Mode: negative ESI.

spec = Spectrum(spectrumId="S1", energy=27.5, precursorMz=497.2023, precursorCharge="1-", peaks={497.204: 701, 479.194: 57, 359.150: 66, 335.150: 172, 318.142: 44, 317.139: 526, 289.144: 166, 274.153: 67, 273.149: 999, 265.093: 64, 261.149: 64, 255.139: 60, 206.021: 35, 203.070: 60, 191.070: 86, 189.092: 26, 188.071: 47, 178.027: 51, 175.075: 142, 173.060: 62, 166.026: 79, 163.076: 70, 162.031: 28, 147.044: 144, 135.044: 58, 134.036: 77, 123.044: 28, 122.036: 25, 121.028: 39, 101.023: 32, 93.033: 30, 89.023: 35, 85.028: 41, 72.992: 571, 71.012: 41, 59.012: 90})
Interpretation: C24H33O11-; most likely C24H34O11 as [M-H]-. No structure assigned. (p = 0.97).
Peak formulas, by exact mass: 163.076 C10H11O2-; 255.139 C17H19O2-; 261.149 C16H21O3-; 265.093 C10H17O8-; 273.149 C17H21O3-; 289.144 C17H21O4-; 317.139 C18H21O5- (loss of C6H12O6); 335.150 C18H23O6- (loss of C6H10O5); 359.150 C20H23O6- (loss of C4H10O5); 479.194 C24H31O10- (loss of H2O); 497.204 C24H33O11- precursor

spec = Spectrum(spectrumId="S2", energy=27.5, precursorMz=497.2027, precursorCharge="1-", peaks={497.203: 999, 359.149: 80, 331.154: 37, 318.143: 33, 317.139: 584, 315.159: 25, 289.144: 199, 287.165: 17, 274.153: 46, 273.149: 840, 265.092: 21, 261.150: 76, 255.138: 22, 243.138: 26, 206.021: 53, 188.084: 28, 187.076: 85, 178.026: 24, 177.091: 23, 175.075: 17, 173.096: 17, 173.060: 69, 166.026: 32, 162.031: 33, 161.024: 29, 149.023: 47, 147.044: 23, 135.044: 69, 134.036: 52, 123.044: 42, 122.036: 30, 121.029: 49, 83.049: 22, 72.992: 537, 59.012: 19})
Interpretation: C24H33O11-; most likely C24H34O11 as [M-H]-. No structure assigned. (p = 0.99).
Peak formulas, by exact mass: 173.060 C11H9O2-; 261.150 C16H21O3-; 273.149 C17H21O3-; 289.144 C17H21O4-; 317.139 C18H21O5- (loss of C6H12O6); 497.203 C24H33O11- precursor

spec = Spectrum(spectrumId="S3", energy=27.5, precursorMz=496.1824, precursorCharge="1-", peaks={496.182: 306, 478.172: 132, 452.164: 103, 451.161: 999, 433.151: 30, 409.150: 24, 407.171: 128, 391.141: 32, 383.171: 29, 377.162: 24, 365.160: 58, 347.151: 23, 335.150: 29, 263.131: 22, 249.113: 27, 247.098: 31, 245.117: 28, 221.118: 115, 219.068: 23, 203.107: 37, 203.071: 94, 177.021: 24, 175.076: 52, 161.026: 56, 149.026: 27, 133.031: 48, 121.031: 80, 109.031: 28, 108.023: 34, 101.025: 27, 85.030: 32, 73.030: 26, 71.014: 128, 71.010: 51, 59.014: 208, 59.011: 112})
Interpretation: C23H30NO11-; most likely C23H31NO11 as [M-H]-. No structure assigned. (p = 0.93).
Peak formulas, by exact mass: 59.014 C2H3O2-; 71.014 C3H3O2-; 203.071 C12H11O3-; 221.118 C13H17O3-; 365.160 C19H25O7- (loss of C4H5NO4); 407.171 C21H27O8- (loss of C2H3NO3); 451.161 C22H27O10- (loss of CH3NO); 478.172 C23H28NO10- (loss of H2O); 496.182 C23H30NO11- precursor

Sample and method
Source given for the study: Citrus trifoliata
MS platform: Q Exactive
Title: Reference metabolome of Citrus trifoliata, several tissues, redundant spectra removed
